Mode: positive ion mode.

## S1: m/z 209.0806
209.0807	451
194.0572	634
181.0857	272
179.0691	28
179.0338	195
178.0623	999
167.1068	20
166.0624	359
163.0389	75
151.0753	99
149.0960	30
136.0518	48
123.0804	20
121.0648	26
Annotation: The ion is C11H13O4+. (p = 0.99). RT = 130 s.
Peaks: 151.0753 C9H11O2+ (loss of C2H2O2); 163.0389 C9H7O3+ (loss of C2H6O); 166.0624 C9H10O3+•; 178.0623 C10H10O3+•; 179.0338 C9H7O4+ (loss of C2H6); 181.0857 C10H13O3+ (loss of CO); 194.0572 C10H10O4+•; 209.0807 precursor

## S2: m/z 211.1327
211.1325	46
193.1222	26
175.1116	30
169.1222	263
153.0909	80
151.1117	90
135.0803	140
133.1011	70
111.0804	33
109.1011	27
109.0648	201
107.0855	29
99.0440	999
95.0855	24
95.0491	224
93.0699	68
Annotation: The ion is C12H19O3+. (p = 1.00). RT = 131 s.
Peaks: 93.0699 C7H9+; 95.0491 C6H7O+; 99.0440 C5H7O2+; 109.0648 C7H9O+; 133.1011 C10H13+ (loss of C2H6O3); 135.0803 C9H11O+ (loss of C3H8O2); 151.1117 C10H15O+ (loss of C2H4O2); 153.0909 C9H13O2+ (loss of C3H6O); 169.1222 C10H17O2+ (loss of C2H2O); 211.1325 precursor

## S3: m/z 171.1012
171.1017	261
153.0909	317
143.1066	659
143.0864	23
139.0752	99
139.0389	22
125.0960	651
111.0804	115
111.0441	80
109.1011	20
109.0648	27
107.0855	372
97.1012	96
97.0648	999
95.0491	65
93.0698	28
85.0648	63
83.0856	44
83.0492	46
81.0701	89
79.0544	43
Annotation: The ion is C9H15O3+. (p = 1.00). RT = 132 s.
Peaks: 79.0544 C6H7+ (loss of C3H8O3); 81.0701 C6H9+ (loss of C3H6O3); 83.0492 C5H7O+ (loss of C4H8O2); 83.0856 C6H11+ (loss of C3H4O3); 85.0648 C5H9O+ (loss of C4H6O2); 95.0491 C6H7O+ (loss of C3H8O2); 97.0648 C6H9O+ (loss of C3H6O2); 97.1012 C7H13+ (loss of C2H2O3); 107.0855 C8H11+ (loss of CH2O2 + H2O); 111.0441 C6H7O2+ (loss of C3H8O); 111.0804 C7H11O+ (loss of C2H4O2); 125.0960 C8H13O+ (loss of CH2O2); 139.0752 C8H11O2+ (loss of CH4O); 143.1066 C8H15O2+ (loss of CO); 153.0909 C9H13O2+ (loss of H2O); 171.1017 precursor

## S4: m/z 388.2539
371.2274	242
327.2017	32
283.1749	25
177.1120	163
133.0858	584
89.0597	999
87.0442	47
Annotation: Octaethylene glycol, OCCOCCOCCOCCOCCOCCOCCOCCO; C16H34O9, [M+NH4]+. No standard was run. (p = 0.91). RT = 133 s.
Ranked candidates for C16H34O9 [M+NH4]+: 91% Octaethylene glycol, OCCOCCOCCOCCOCCOCCOCCOCCO; 9% other
Peaks: 87.0442 C4H7O2+; 89.0597 C4H9O2+; 133.0858 C6H13O3+; 177.1120 C8H17O4+; 371.2274 C16H35O9+ (loss of NH3)

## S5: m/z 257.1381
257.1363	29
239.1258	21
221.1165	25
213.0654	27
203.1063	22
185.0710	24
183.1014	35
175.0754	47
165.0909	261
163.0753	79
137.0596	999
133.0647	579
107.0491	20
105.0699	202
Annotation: The ion is C13H21O5+. (p = 1.00). RT = 134 s.
Peaks: 105.0699 C8H9+; 133.0647 C9H9O+; 137.0596 C8H9O2+; 163.0753 C10H11O2+ (loss of C3H10O3); 165.0909 C10H13O2+ (loss of C3H8O3); 175.0754 C11H11O2+ (loss of C2H10O3); 257.1363 precursor

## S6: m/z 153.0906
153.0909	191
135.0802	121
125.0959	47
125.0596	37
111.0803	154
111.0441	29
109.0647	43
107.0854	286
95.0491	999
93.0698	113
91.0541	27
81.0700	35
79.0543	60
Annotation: The ion is C9H13O2+. (p = 1.00). RT = 134 s.
Peaks: 79.0543 C6H7+ (loss of C3H6O2); 93.0698 C7H9+ (loss of C2H4O2); 95.0491 C6H7O+ (loss of C3H6O); 107.0854 C8H11+ (loss of CH2O2); 109.0647 C7H9O+ (loss of C2H4O); 111.0803 C7H11O+ (loss of C2H2O); 125.0959 C8H13O+ (loss of CO); 135.0802 C9H11O+ (loss of H2O); 153.0909 precursor

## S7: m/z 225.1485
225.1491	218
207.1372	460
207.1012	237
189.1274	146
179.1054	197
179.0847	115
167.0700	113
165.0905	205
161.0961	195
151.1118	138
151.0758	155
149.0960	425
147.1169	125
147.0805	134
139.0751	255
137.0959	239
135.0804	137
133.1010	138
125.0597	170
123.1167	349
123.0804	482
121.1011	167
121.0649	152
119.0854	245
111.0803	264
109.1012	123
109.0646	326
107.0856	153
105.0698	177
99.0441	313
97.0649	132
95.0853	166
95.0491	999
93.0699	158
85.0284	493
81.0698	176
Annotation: The ion is C13H21O3+. (p = 1.00). RT = 134 s.
Peaks: 81.0698 C6H9+; 85.0284 C4H5O2+; 93.0699 C7H9+; 95.0491 C6H7O+; 95.0853 C7H11+; 97.0649 C6H9O+; 99.0441 C5H7O2+; 105.0698 C8H9+; 107.0856 C8H11+; 109.0646 C7H9O+; 109.1012 C8H13+; 111.0803 C7H11O+; 119.0854 C9H11+; 121.0649 C8H9O+; 121.1011 C9H13+; 123.0804 C8H11O+; 123.1167 C9H15+; 125.0597 C7H9O2+; 133.1010 C10H13+ (loss of C3H8O3); 135.0804 C9H11O+ (loss of C4H10O2); 137.0959 C9H13O+ (loss of C4H8O2); 139.0751 C8H11O2+ (loss of C5H10O); 147.0805 C10H11O+ (loss of C3H10O2); 147.1169 C11H15+ (loss of C2H6O3); 149.0960 C10H13O+ (loss of C3H8O2); 151.0758 C9H11O2+ (loss of C4H10O); 151.1118 C10H15O+ (loss of C3H6O2); 161.0961 C11H13O+ (loss of C2H8O2); 165.0905 C10H13O2+ (loss of C3H8O); 167.0700 C9H11O3+ (loss of C4H10); 189.1274 C13H17O+ (loss of 2 H2O); 207.1372 C13H19O2+ (loss of H2O); 225.1491 precursor

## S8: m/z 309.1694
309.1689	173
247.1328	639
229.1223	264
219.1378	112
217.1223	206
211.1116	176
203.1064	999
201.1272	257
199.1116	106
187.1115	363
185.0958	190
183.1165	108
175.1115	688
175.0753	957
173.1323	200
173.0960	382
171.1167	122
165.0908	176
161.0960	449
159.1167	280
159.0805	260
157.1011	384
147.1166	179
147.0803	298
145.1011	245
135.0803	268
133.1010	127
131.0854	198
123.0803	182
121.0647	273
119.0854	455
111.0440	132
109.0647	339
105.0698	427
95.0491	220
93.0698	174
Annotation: C17H25O5+; most likely C17H24O5 as [M+H]+. No structure assigned. (p = 0.77). RT = 135 s.
Peaks: 93.0698 C7H9+; 95.0491 C6H7O+; 105.0698 C8H9+; 109.0647 C7H9O+; 111.0440 C6H7O2+; 119.0854 C9H11+; 121.0647 C8H9O+; 123.0803 C8H11O+; 131.0854 C10H11+; 133.1010 C10H13+; 135.0803 C9H11O+; 145.1011 C11H13+; 147.0803 C10H11O+; 147.1166 C11H15+; 157.1011 C12H13+; 159.0805 C11H11O+; 159.1167 C12H15+; 161.0960 C11H13O+; 165.0908 C10H13O2+; 171.1167 C13H15+; 173.0960 C12H13O+; 173.1323 C13H17+; 175.0753 C11H11O2+; 175.1115 C12H15O+; 183.1165 C14H15+; 187.1115 C13H15O+; 199.1116 C14H15O+; 201.1272 C14H17O+; 203.1064 C13H15O2+; 211.1116 C15H15O+ (loss of C2H10O4); 217.1223 C14H17O2+ (loss of C3H8O3); 219.1378 C14H19O2+ (loss of C3H6O3); 229.1223 C15H17O2+ (loss of C2H8O3); 247.1328 C15H19O3+ (loss of C2H6O2); 309.1689 precursor

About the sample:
Study organism: Homo sapiens
Instrument: Q Exactive
Extract: ethanol
Material: surface swab
Setting: house
Project: Homechem LCMS data
Keywords: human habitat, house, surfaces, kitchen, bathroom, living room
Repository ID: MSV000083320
